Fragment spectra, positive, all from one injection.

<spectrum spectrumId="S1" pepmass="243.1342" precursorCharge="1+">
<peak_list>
<p MZ="81.0701" relInt="3"/>
<p MZ="84.0446" relInt="69" label="C4H6NO+"/>
<p MZ="86.0965" relInt="100" label="C5H12N+"/>
<p MZ="102.0914" relInt="24" label="C5H12NO+"/>
<p MZ="123.1169" relInt="8" label="C9H15+"/>
<p MZ="129.0659" relInt="7" label="C5H9N2O2+"/>
<p MZ="132.1020" relInt="58" label="C6H14NO2+"/>
<p MZ="141.0659" relInt="6" label="C6H9N2O2+"/>
<p MZ="197.1285" relInt="46" label="C10H17N2O2+"/>
<p MZ="243.1339" relInt="10" label="C11H19N2O4+ precursor"/>
</peak_list>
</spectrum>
The ion is C11H19N2O4+. Likely class: Carboxylic acids and derivatives. Confidence 1.00. RT = 1.8 min

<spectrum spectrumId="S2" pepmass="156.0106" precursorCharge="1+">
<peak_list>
<p MZ="79.0182" relInt="3"/>
<p MZ="80.0499" relInt="3"/>
<p MZ="86.0965" relInt="3"/>
<p MZ="92.0495" relInt="56" label="C6H6N+ from *c1ccc(N)cc1"/>
<p MZ="96.0444" relInt="6" label="C5H6NO+"/>
<p MZ="108.0444" relInt="100" label="C6H6NO+"/>
<p MZ="110.0602" relInt="33"/>
<p MZ="114.0552" relInt="3"/>
<p MZ="156.0114" relInt="7" label="C6H6NO2S+ precursor"/>
</peak_list>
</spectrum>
C6H7NO3S, seen as [M+H-H2O]+; assigned to Sulfanilic acid, Nc1ccc(S(=O)(=O)O)cc1. Likely class: Benzene and substituted derivatives. Confidence 0.96. RT = 2.3 min.
Possible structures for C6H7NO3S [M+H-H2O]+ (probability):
  Sulfanilic acid, Nc1ccc(S(=O)(=O)O)cc1, p=96%
  something else, p=4%

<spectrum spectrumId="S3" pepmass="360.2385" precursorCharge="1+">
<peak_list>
<p MZ="81.0700" relInt="7" label="C6H9+"/>
<p MZ="84.0809" relInt="9" label="C5H10N+"/>
<p MZ="102.0914" relInt="30" label="C5H12NO+"/>
<p MZ="115.0390" relInt="7" label="C5H7O3+"/>
<p MZ="123.1168" relInt="20" label="C9H15+"/>
<p MZ="146.1176" relInt="64" label="C7H16NO2+"/>
<p MZ="159.0653" relInt="18" label="C7H11O4+"/>
<p MZ="220.1181" relInt="21" label="C9H18NO5+"/>
<p MZ="260.1492" relInt="48" label="C12H22NO5+"/>
<p MZ="360.2383" relInt="100" label="C18H34NO6+ precursor"/>
</peak_list>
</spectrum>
Likely formula C18H33NO6 ([M+H]+, ion C18H34NO6+). Likely class: Fatty Acyls. Confidence 0.99. RT = 1.9 min.
Possible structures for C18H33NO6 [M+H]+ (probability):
  COC(=O)CCC(=O)OCCOCCN1C(C)(C)CC(O)CC1(C)C (in silico), p=13%
  COC(=O)CCC(=O)OC1CC(C)(C)N(OCC(C)(C)O)C(C)(C)C1, p=7%
  something else, p=80%

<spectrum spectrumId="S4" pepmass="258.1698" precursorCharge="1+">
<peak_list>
<p MZ="127.0750" relInt="3"/>
<p MZ="135.1169" relInt="7" label="C10H15+"/>
<p MZ="145.1011" relInt="3"/>
<p MZ="159.1172" relInt="12" label="C12H15+"/>
<p MZ="177.1274" relInt="44" label="C12H17O+"/>
<p MZ="187.1119" relInt="20" label="C13H15O+"/>
<p MZ="195.1381" relInt="37" label="C12H19O2+"/>
<p MZ="205.1224" relInt="100" label="C13H17O2+"/>
<p MZ="223.1330" relInt="68" label="C13H19O3+"/>
<p MZ="241.1434" relInt="55" label="C13H21O4+"/>
</peak_list>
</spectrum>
Likely formula C13H20O4 ([M+NH4]+, ion C13H24NO4+). Confidence 0.99. RT = 2.8 min

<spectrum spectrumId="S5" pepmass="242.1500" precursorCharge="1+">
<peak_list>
<p MZ="84.0446" relInt="46" label="C4H6NO+"/>
<p MZ="86.0965" relInt="100" label="C5H12N+"/>
<p MZ="129.0659" relInt="12" label="C5H9N2O2+"/>
<p MZ="129.1023" relInt="32" label="C6H13N2O+"/>
<p MZ="141.0659" relInt="12" label="C6H9N2O2+"/>
<p MZ="152.1072" relInt="2"/>
<p MZ="197.1286" relInt="96" label="C10H17N2O2+"/>
<p MZ="225.1237" relInt="14" label="C11H17N2O3+"/>
</peak_list>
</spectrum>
The ion is C11H20N3O3+. Likely class: Carboxylic acids and derivatives. Confidence 1.00. RT = 1.4 min.
Possible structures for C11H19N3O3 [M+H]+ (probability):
  CC(C)CC1NC(=O)C(CCC(N)=O)NC1=O, p=30%
  CC(C)CC(NC(=O)C1CCC(=O)N1)C(N)=O, p=6%
  CC(C)CC(N)C(=O)NC(=O)C1CCC(=O)N1 (in silico), p=3%
  something else, p=61%

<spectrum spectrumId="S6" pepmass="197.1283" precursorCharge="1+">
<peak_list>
<p MZ="84.0446" relInt="22" label="C4H6NO+"/>
<p MZ="86.0966" relInt="21" label="C5H12N+"/>
<p MZ="100.0757" relInt="6" label="C5H10NO+"/>
<p MZ="124.1124" relInt="7" label="C8H14N+"/>
<p MZ="129.0657" relInt="4" label="C5H9N2O2+"/>
<p MZ="141.1384" relInt="6" label="C8H17N2+"/>
<p MZ="152.1074" relInt="4" label="C9H14NO+"/>
<p MZ="169.1336" relInt="21" label="C9H17N2O+"/>
<p MZ="179.0695" relInt="3"/>
<p MZ="197.1285" relInt="100" label="C10H17N2O2+ precursor"/>
</peak_list>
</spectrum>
The ion is C10H17N2O2+. Confidence 1.00. RT = 1.3 min

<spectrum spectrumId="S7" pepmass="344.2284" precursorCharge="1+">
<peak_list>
<p MZ="87.0443" relInt="3"/>
<p MZ="89.0598" relInt="100" label="C4H9O2+ from *CCOCCO"/>
<p MZ="133.0860" relInt="58" label="C6H13O3+ from *CCOCCOCCO"/>
<p MZ="177.1122" relInt="12" label="C8H17O4+ from *CCOCCOCCOCCO"/>
<p MZ="239.1490" relInt="3"/>
<p MZ="283.1753" relInt="3"/>
<p MZ="327.2013" relInt="32" label="C14H31O8+"/>
</peak_list>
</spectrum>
C14H30O8, seen as [M+NH4]+; assigned to heptaethylene glycol, OCCOCCOCCOCCOCCOCCOCCO. Likely class: Organooxygen compounds. Confidence 0.96. RT = 1.7 min.
Possible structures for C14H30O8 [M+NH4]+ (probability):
  heptaethylene glycol, OCCOCCOCCOCCOCCOCCOCCO, p=96%
  something else, p=4%

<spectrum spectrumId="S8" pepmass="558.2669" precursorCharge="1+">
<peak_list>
<p MZ="115.0866" relInt="11" label="C5H11N2O+"/>
<p MZ="136.0758" relInt="83" label="C8H10NO+"/>
<p MZ="140.0819" relInt="12" label="C6H10N3O+"/>
<p MZ="155.0816" relInt="14" label="C7H11N2O2+"/>
<p MZ="197.1034" relInt="60" label="C8H13N4O2+"/>
<p MZ="214.1299" relInt="20" label="C8H16N5O2+"/>
<p MZ="232.1405" relInt="22" label="C8H18N5O3+"/>
<p MZ="345.1447" relInt="9" label="C18H21N2O5+"/>
<p MZ="395.2037" relInt="23" label="C17H27N6O5+"/>
<p MZ="558.2672" relInt="100" label="C26H36N7O7+ precursor"/>
</peak_list>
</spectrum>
Likely formula C26H35N7O7 ([M+H]+, ion C26H36N7O7+). Likely class: Polypeptides. Confidence 1.00. RT = 1.0 min.
Possible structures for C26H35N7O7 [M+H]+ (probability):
  N=C(N)NCCCC(NC(=O)CN)C(=O)NC(Cc1ccc(O)cc1)C(=O)NC(Cc1ccc(O)cc1)C(=O)O (in silico), p=13%
  something else, p=87%

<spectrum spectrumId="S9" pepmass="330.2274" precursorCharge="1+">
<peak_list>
<p MZ="76.0758" relInt="7" label="C3H10NO+"/>
<p MZ="81.0699" relInt="8" label="C6H9+"/>
<p MZ="84.0810" relInt="9" label="C5H10N+"/>
<p MZ="86.0965" relInt="4" label="C5H12N+"/>
<p MZ="102.0912" relInt="5" label="C5H12NO+"/>
<p MZ="115.0390" relInt="5" label="C5H7O3+"/>
<p MZ="116.1070" relInt="100" label="C6H14NO+"/>
<p MZ="123.1169" relInt="26" label="C9H15+"/>
<p MZ="142.1223" relInt="4" label="C8H16NO+"/>
<p MZ="330.2271" relInt="41" label="C17H32NO5+ precursor"/>
</peak_list>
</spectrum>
Likely formula C17H31NO5 ([M+H]+, ion C17H32NO5+). Likely class: Fatty Acyls. Confidence 0.97. RT = 2.0 min.
Possible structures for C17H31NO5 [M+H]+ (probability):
  COCCN1C(C)(C)CC(OC(=O)CCCC(=O)O)CC1(C)C (in silico), p=9%
  COCCN1C(C)(C)CC(OC(=O)CCC(=O)OC)CC1(C)C (in silico), p=6%
  something else, p=85%

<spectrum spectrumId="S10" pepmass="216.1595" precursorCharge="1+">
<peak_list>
<p MZ="93.0700" relInt="15" label="C7H9+"/>
<p MZ="107.0855" relInt="7" label="C8H11+"/>
<p MZ="121.1011" relInt="27" label="C9H13+"/>
<p MZ="135.1167" relInt="43" label="C10H15+"/>
<p MZ="152.1437" relInt="26" label="C10H18N+"/>
<p MZ="153.1275" relInt="23" label="C10H17O+"/>
<p MZ="163.1119" relInt="36" label="C11H15O+"/>
<p MZ="181.1226" relInt="48" label="C11H17O2+"/>
<p MZ="198.1487" relInt="100" label="C11H20NO2+"/>
<p MZ="199.1324" relInt="12" label="C11H19O3+"/>
</peak_list>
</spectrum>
Likely formula C11H21NO3 ([M+H]+, ion C11H22NO3+). Confidence 0.98. RT = 2.8 min.
Possible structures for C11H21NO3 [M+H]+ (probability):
  11-amino-11-oxoundecanoic acid, NC(=O)CCCCCCCCCC(=O)O (in silico), p=19%
  11-amino-2-oxoundecanoic acid, NCCCCCCCCCC(=O)C(=O)O, p=3%
  something else, p=78%

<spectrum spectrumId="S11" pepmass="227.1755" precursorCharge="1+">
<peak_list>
<p MZ="83.0857" relInt="5" label="C6H11+"/>
<p MZ="86.0602" relInt="4"/>
<p MZ="90.9769" relInt="2"/>
<p MZ="100.1121" relInt="100" label="C6H14N+"/>
<p MZ="209.1650" relInt="25" label="C12H21N2O+"/>
<p MZ="227.1755" relInt="34" label="C12H23N2O2+ precursor"/>
</peak_list>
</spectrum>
The ion is C12H23N2O2+. Confidence 1.00. RT = 1.2 min

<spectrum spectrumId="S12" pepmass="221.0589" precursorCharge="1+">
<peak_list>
<p MZ="107.0603" relInt="1"/>
<p MZ="108.0681" relInt="5"/>
<p MZ="169.0635" relInt="2"/>
<p MZ="185.0822" relInt="18" label="C10H9N4+"/>
<p MZ="186.0900" relInt="50" label="C10H10N4+•"/>
<p MZ="221.0589" relInt="100" label="C10H10ClN4+ precursor"/>
</peak_list>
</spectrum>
Likely formula C10H9ClN4 ([M+H]+, ion C10H10ClN4+). Confidence 0.98. RT = 2.3 min.
Possible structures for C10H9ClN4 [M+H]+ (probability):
  4-N-(6-chloropyridazin-3-yl)benzene-1,4-diamine, Nc1ccc(Nc2ccc(Cl)nn2)cc1, p=23%
  4-N-(5-chloropyrimidin-2-yl)benzene-1,4-diamine, Nc1ccc(Nc2ncc(Cl)cn2)cc1, p=4%
  Nc1ccc(Nc2nccc(Cl)n2)cc1 (in silico), p=3%
  something else, p=70%

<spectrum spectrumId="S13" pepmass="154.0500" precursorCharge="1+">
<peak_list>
<p MZ="112.0394" relInt="34" label="C5H6NO2+"/>
<p MZ="140.0343" relInt="100" label="C6H6NO3+"/>
<p MZ="154.0499" relInt="10" label="C7H8NO3+ precursor"/>
</peak_list>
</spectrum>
Likely formula C7H7NO3 ([M+H]+, ion C7H8NO3+). Confidence 0.93. RT = 1.5 min.
Possible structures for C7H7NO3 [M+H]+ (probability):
  2-(1-oxidopyridin-1-ium-4-yl)oxyacetaldehyde, O=CCOc1cc[n+]([O-])cc1, p=14%
  5-hydroxy-3-methoxypyridine-2-carbaldehyde, COc1cc(O)cnc1C=O, p=9%
  methyl 5-hydroxypyridine-2-carboxylate, COC(=O)c1ccc(O)cn1, p=7%
  6-Methoxynicotinic acid, COc1ccc(C(=O)O)cn1, p=4%
  something else, p=66%

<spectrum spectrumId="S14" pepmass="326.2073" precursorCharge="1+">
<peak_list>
<p MZ="86.0966" relInt="11" label="C5H12N+"/>
<p MZ="116.0707" relInt="36" label="C5H10NO2+"/>
<p MZ="183.1494" relInt="100" label="C10H19N2O+"/>
<p MZ="211.1444" relInt="35" label="C11H19N2O2+"/>
<p MZ="229.1550" relInt="10" label="C11H21N2O3+"/>
<p MZ="326.2073" relInt="6" label="C16H28N3O4+ precursor"/>
</peak_list>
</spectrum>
Likely formula C16H27N3O4 ([M+H]+, ion C16H28N3O4+). Confidence 1.00. RT = 1.7 min.
Possible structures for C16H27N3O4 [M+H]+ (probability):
  Pro-Ile-Pro, CCC(C)C(NC(=O)C1CCCN1)C(=O)N1CCCC1C(=O)O, p=47%
  Pro-Leu-Pro, CC(C)CC(NC(=O)C1CCCN1)C(=O)N1CCCC1C(=O)O, p=14%
  something else, p=39%

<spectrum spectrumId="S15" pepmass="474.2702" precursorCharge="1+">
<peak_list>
<p MZ="81.0701" relInt="12" label="C6H9+"/>
<p MZ="84.0809" relInt="7" label="C5H10N+"/>
<p MZ="115.0390" relInt="12" label="C5H7O3+"/>
<p MZ="123.1168" relInt="23" label="C9H15+"/>
<p MZ="128.1071" relInt="8" label="C7H14NO+"/>
<p MZ="146.1176" relInt="10" label="C7H16NO2+"/>
<p MZ="159.0652" relInt="11" label="C7H11O4+"/>
<p MZ="220.1179" relInt="8" label="C9H18NO5+"/>
<p MZ="260.1492" relInt="100" label="C12H22NO5+"/>
<p MZ="474.2701" relInt="32" label="C23H40NO9+ precursor"/>
</peak_list>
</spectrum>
Likely formula C23H39NO9 ([M+H]+, ion C23H40NO9+). Likely class: Carboxylic acids and derivatives. Confidence 0.94. RT = 2.6 min.
Possible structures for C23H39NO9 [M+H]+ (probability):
  COC(=O)CCC(=O)OCCOCCN1C(C)(C)CC(OC(=O)CCC(=O)OC)CC1(C)C (in silico), p=22%
  something else, p=78%

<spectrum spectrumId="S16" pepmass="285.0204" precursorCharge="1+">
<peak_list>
<p MZ="92.0495" relInt="9" label="C6H6N+ from *c1ccc(N)cc1"/>
<p MZ="108.0444" relInt="44" label="C6H6NO+"/>
<p MZ="110.0601" relInt="4" label="C6H8NO+"/>
<p MZ="130.0167" relInt="5" label="C4H5ClN3+ from *Nc1ccc(Cl)nn1"/>
<p MZ="156.0114" relInt="100" label="C6H6NO2S+ from *S(=O)(=O)c1ccc(N)cc1"/>
<p MZ="285.0205" relInt="16" label="C10H10ClN4O2S+ precursor"/>
</peak_list>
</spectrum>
[M+H]+ of Sulfachloropyridazine (C10H9ClN4O2S); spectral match. Nc1ccc(S(=O)(=O)Nc2ccc(Cl)nn2)cc1. (Benzenoids / Benzene and substituted derivatives). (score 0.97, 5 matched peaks). RT = 2.4 min

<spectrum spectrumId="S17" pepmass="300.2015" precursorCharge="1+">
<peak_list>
<p MZ="84.0445" relInt="9"/>
<p MZ="86.0965" relInt="25"/>
<p MZ="89.0598" relInt="100" label="C4H9O2+"/>
<p MZ="116.0708" relInt="11"/>
<p MZ="133.0860" relInt="51" label="C6H13O3+"/>
<p MZ="173.0922" relInt="7"/>
<p MZ="177.1121" relInt="13"/>
<p MZ="197.1283" relInt="22"/>
<p MZ="282.1442" relInt="4"/>
<p MZ="283.1751" relInt="41" label="C12H27O7+"/>
</peak_list>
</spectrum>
The ion is C12H30NO7+. Likely class: Organooxygen compounds. Confidence 1.00. RT = 1.5 min

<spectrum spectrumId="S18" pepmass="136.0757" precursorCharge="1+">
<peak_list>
<p MZ="91.0543" relInt="100" label="C7H7+"/>
<p MZ="136.0758" relInt="28" label="C8H10NO+ precursor"/>
</peak_list>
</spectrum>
The ion is C8H10NO+. Likely class: Benzene and substituted derivatives. Confidence 1.00. RT = 1.6 min

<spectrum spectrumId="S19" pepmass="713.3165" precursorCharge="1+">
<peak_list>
<p MZ="81.0701" relInt="10" label="C6H9+"/>
<p MZ="84.0809" relInt="32" label="C5H10N+"/>
<p MZ="102.0914" relInt="10" label="C5H12NO+"/>
<p MZ="115.0390" relInt="11" label="C5H7O3+"/>
<p MZ="123.1168" relInt="30" label="C9H15+"/>
<p MZ="136.0758" relInt="52" label="C8H10NO+"/>
<p MZ="159.0653" relInt="31" label="C7H11O4+"/>
<p MZ="216.1233" relInt="100" label="C10H18NO4+"/>
<p MZ="298.2010" relInt="33" label="C16H28NO4+"/>
<p MZ="499.3018" relInt="11"/>
</peak_list>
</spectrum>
Likely formula C34H44N6O11 ([M+H]+, ion C34H45N6O11+). Likely class: Polypeptides. Confidence 0.90. RT = 2.4 min.
Possible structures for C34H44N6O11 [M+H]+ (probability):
  CC(C)CC(NC(=O)C1CCC(=O)N1)C(=O)NC(CO)C(=O)NC(Cc1ccc(O)cc1)C(=O)NCC(=O)NC(Cc1ccc(O)cc1)C(=O)O (in silico), p=14%
  CCC(C)C(NC(=O)C1CCC(=O)N1)C(=O)NC(CO)C(=O)NC(Cc1ccc(O)cc1)C(=O)NCC(=O)NC(Cc1ccc(O)cc1)C(=O)O (in silico), p=4%
  something else, p=82%

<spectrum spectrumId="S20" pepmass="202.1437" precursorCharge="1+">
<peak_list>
<p MZ="93.0699" relInt="3"/>
<p MZ="105.0699" relInt="3"/>
<p MZ="107.0856" relInt="36" label="C8H11+"/>
<p MZ="109.0648" relInt="10" label="C7H9O+"/>
<p MZ="121.1012" relInt="15" label="C9H13+"/>
<p MZ="131.0856" relInt="3"/>
<p MZ="139.1118" relInt="6" label="C9H15O+"/>
<p MZ="149.0962" relInt="37" label="C10H13O+"/>
<p MZ="167.1067" relInt="100" label="C10H15O2+"/>
<p MZ="185.1173" relInt="11" label="C10H17O3+"/>
</peak_list>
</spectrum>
Likely formula C10H16O3 ([M+NH4]+, ion C10H20NO3+). Likely class: Lactones. Confidence 0.99. RT = 2.2 min.
Possible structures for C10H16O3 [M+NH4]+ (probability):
  CC(=O)CCCCC1CCC(=O)O1 (in silico), p=17%
  CC(=O)CCC1CC(=O)OC1(C)C, p=3%
  6,6-dimethyl-5-(2-oxopropyl)oxan-2-one, CC(=O)CC1CCC(=O)OC1(C)C, p=3%
  something else, p=77%

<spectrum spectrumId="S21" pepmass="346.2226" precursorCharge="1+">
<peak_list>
<p MZ="81.0701" relInt="7" label="C6H9+"/>
<p MZ="84.0809" relInt="6" label="C5H10N+"/>
<p MZ="102.0914" relInt="100" label="C5H12NO+"/>
<p MZ="123.1168" relInt="21" label="C9H15+"/>
<p MZ="128.1070" relInt="4"/>
<p MZ="145.0495" relInt="6" label="C6H9O4+"/>
<p MZ="146.1175" relInt="2"/>
<p MZ="346.2229" relInt="47" label="C17H32NO6+ precursor"/>
</peak_list>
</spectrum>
The ion is C17H32NO6+. Confidence 0.99. RT = 1.0 min

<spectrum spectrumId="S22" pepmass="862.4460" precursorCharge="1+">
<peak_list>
<p MZ="115.0867" relInt="39" label="C5H11N2O+"/>
<p MZ="120.0809" relInt="78" label="C8H10N+"/>
<p MZ="169.1337" relInt="48" label="C9H17N2O+"/>
<p MZ="197.1285" relInt="61" label="C10H17N2O2+"/>
<p MZ="217.1338" relInt="79" label="C13H17N2O+"/>
<p MZ="226.1189" relInt="100" label="C10H16N3O3+"/>
<p MZ="245.1286" relInt="68" label="C14H17N2O2+"/>
<p MZ="257.1246" relInt="30"/>
<p MZ="372.1880" relInt="78"/>
<p MZ="862.4464" relInt="41" label="C43H60N9O10+ precursor"/>
</peak_list>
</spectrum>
Likely formula C43H59N9O10 ([M+H]+, ion C43H60N9O10+). Confidence 0.94. RT = 2.5 min.
Possible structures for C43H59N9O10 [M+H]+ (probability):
  CC(C)C(N)C(=O)N1CCCC1C(=O)NC(Cc1ccccc1)C(=O)NC(Cc1ccccc1)C(=O)N1CCCC1C(=O)NC(CCC(N)=O)C(=O)NC(CCC(N)=O)C(=O)O (in silico), p=21%
  something else, p=79%

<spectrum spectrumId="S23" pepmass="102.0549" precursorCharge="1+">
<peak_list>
<p MZ="79.0181" relInt="47"/>
<p MZ="84.0445" relInt="78" label="C4H6NO+"/>
<p MZ="84.0808" relInt="3"/>
<p MZ="85.0285" relInt="25" label="C4H5O2+"/>
<p MZ="85.0649" relInt="3"/>
<p MZ="88.0232" relInt="23"/>
<p MZ="102.0550" relInt="100" label="C4H8NO2+ precursor"/>
</peak_list>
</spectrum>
Likely formula C4H7NO2 ([M+H]+, ion C4H8NO2+). Confidence 0.99. RT = 1.2 min.
Possible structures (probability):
  .gamma.-Amino-.beta.-hydroxybutyric acid, NCC(O)CC(=O)O as [M+H-H2O]+, p=19%
  4-aminobut-2-enoic acid, NCC=CC(=O)O as [M+H]+, p=4%
  3-iminobutanoic acid, CC(=N)CC(=O)O as [M+H]+, p=3%
  something else, p=74%

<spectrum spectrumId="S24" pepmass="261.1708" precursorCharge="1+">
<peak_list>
<p MZ="102.0914" relInt="12" label="C5H12NO+"/>
<p MZ="114.1026" relInt="34" label="C5H12N3+"/>
<p MZ="115.0865" relInt="20" label="C5H11N2O+"/>
<p MZ="116.1070" relInt="9"/>
<p MZ="123.1168" relInt="12" label="C9H15+"/>
<p MZ="131.0492" relInt="84" label="C9H7O+"/>
<p MZ="201.1388" relInt="39" label="C13H17N2+"/>
<p MZ="202.1229" relInt="49" label="C13H16NO+"/>
<p MZ="244.1445" relInt="40" label="C14H18N3O+"/>
<p MZ="261.1712" relInt="100" label="C14H21N4O+ precursor"/>
</peak_list>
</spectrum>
Likely formula C14H20N4O ([M+H]+, ion C14H21N4O+). Confidence 0.98. RT = 2.3 min.
Possible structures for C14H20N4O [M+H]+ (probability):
  N-[4-(diaminomethylideneamino)butyl]-3-phenylprop-2-enamide, N=C(N)NCCCCNC(=O)C=Cc1ccccc1 (in silico), p=17%
  something else, p=83%

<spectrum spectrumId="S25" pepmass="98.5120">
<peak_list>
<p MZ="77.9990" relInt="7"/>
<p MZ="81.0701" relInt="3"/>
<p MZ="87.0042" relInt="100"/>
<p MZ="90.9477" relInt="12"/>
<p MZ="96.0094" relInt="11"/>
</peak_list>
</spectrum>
Unknown. RT = 1.4 min

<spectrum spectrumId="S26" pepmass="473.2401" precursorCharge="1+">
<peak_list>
<p MZ="98.0601" relInt="34" label="C5H8NO+"/>
<p MZ="116.0707" relInt="36" label="C5H10NO2+"/>
<p MZ="126.0551" relInt="29" label="C6H8NO2+"/>
<p MZ="136.0758" relInt="77" label="C8H10NO+"/>
<p MZ="233.1286" relInt="77" label="C13H17N2O2+"/>
<p MZ="261.1234" relInt="37" label="C14H17N2O3+"/>
<p MZ="279.1338" relInt="26" label="C14H19N2O4+"/>
<p MZ="358.1772" relInt="22" label="C19H24N3O4+"/>
<p MZ="376.1871" relInt="24" label="C19H26N3O5+"/>
<p MZ="473.2406" relInt="100" label="C24H33N4O6+ precursor"/>
</peak_list>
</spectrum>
Likely formula C24H32N4O6 ([M+H]+, ion C24H33N4O6+). Likely class: Polypeptides. Confidence 0.99. RT = 1.7 min.
Possible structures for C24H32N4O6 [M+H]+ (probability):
  O=C(O)C1CCCN1C(=O)C(Cc1ccc(O)cc1)NC(=O)C1CCCN1C(=O)C1CCCN1 (in silico), p=23%
  something else, p=77%

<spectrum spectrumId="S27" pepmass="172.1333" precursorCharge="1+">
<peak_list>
<p MZ="81.0701" relInt="6" label="C6H9+"/>
<p MZ="83.0857" relInt="5" label="C6H11+"/>
<p MZ="95.0856" relInt="6" label="C7H11+"/>
<p MZ="109.1012" relInt="100" label="C8H13+"/>
<p MZ="111.0804" relInt="5" label="C7H11O+"/>
<p MZ="119.0856" relInt="8" label="C9H11+"/>
<p MZ="137.0961" relInt="6" label="C9H13O+"/>
<p MZ="148.9771" relInt="3"/>
<p MZ="155.1067" relInt="13" label="C9H15O2+"/>
<p MZ="172.1333" relInt="4" label="C9H18NO2+ precursor"/>
</peak_list>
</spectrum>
Likely formula C9H14O2 ([M+NH4]+, ion C9H18NO2+). Confidence 0.83. RT = 2.1 min

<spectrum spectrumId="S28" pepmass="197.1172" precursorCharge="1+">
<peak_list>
<p MZ="93.0700" relInt="17" label="C7H9+"/>
<p MZ="105.0700" relInt="18" label="C8H9+"/>
<p MZ="107.0856" relInt="34" label="C8H11+"/>
<p MZ="121.1012" relInt="35"/>
<p MZ="133.1012" relInt="40" label="C10H13+"/>
<p MZ="135.1168" relInt="55" label="C10H15+"/>
<p MZ="161.0961" relInt="29" label="C11H13O+"/>
<p MZ="161.1325" relInt="17"/>
<p MZ="179.1067" relInt="100" label="C11H15O2+"/>
<p MZ="197.1172" relInt="99" label="C11H17O3+ precursor"/>
</peak_list>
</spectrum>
[M+H]+ of Loliolide (C11H16O3); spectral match. CC1(C)CC(O)CC2(C)OC(=O)C=C12 Regioisomers cannot be ruled out by MS2. Class: Organoheterocyclic compounds > Benzofurans. RT = 2.4 min

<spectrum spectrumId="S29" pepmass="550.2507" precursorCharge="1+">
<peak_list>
<p MZ="86.0965" relInt="8" label="C5H12N+"/>
<p MZ="136.0758" relInt="100" label="C8H10NO+"/>
<p MZ="197.1284" relInt="9" label="C10H17N2O2+"/>
<p MZ="205.0971" relInt="6" label="C11H13N2O2+"/>
<p MZ="223.1079" relInt="28" label="C11H15N2O3+"/>
<p MZ="225.1233" relInt="6" label="C11H17N2O3+"/>
<p MZ="239.1027" relInt="14" label="C11H15N2O4+"/>
<p MZ="251.1025" relInt="6" label="C12H15N2O4+"/>
<p MZ="312.1547" relInt="6" label="C14H22N3O5+"/>
<p MZ="429.2137" relInt="6"/>
</peak_list>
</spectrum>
Likely formula C25H35N5O9 ([M+H]+, ion C25H36N5O9+). Likely class: Polypeptides. Confidence 0.99. RT = 2.1 min.
Possible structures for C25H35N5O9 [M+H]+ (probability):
  CC(C)CC(NC(=O)C1CCC(=O)N1)C(=O)NC(CO)C(=O)NC(Cc1ccc(O)cc1)C(=O)NCC(=O)O (in silico), p=12%
  CCC(C)C(NC(=O)C1CCC(=O)N1)C(=O)NC(CO)C(=O)NC(Cc1ccc(O)cc1)C(=O)NCC(=O)O (in silico), p=4%
  something else, p=84%

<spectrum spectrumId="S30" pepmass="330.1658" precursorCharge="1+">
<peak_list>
<p MZ="84.0446" relInt="32" label="C4H6NO+"/>
<p MZ="86.0966" relInt="79" label="C5H12N+"/>
<p MZ="88.0394" relInt="13" label="C3H6NO2+"/>
<p MZ="106.0500" relInt="100" label="C3H8NO3+"/>
<p MZ="129.0659" relInt="11" label="C5H9N2O2+"/>
<p MZ="141.0658" relInt="9" label="C6H9N2O2+"/>
<p MZ="197.1286" relInt="76" label="C10H17N2O2+"/>
<p MZ="225.1235" relInt="11" label="C11H17N2O3+"/>
<p MZ="229.1549" relInt="6" label="C11H21N2O3+"/>
<p MZ="312.1559" relInt="11" label="C14H22N3O5+"/>
</peak_list>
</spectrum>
The ion is C14H24N3O6+. Likely class: Carboxylic acids and derivatives. Confidence 1.00. RT = 1.3 min.
Possible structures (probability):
  Glu-Leu-Ser, CC(C)CC(NC(=O)C(N)CCC(=O)O)C(=O)NC(CO)C(=O)O as [M+H-H2O]+, p=12%
  CC(C)CC(NC(=O)C1CCC(=O)N1)C(=O)NC(CO)C(=O)O as [M+H]+ (in silico), p=7%
  Glu-Ile-Ser, CCC(C)C(NC(=O)C(N)CCC(=O)O)C(=O)NC(CO)C(=O)O as [M+H-H2O]+, p=4%
  something else, p=77%

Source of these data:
Organism or sample type: Homo sapiens
Instrument: Q Exactive
This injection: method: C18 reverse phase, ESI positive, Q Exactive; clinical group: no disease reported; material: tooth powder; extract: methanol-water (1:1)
Study: phase2 1000 teeth
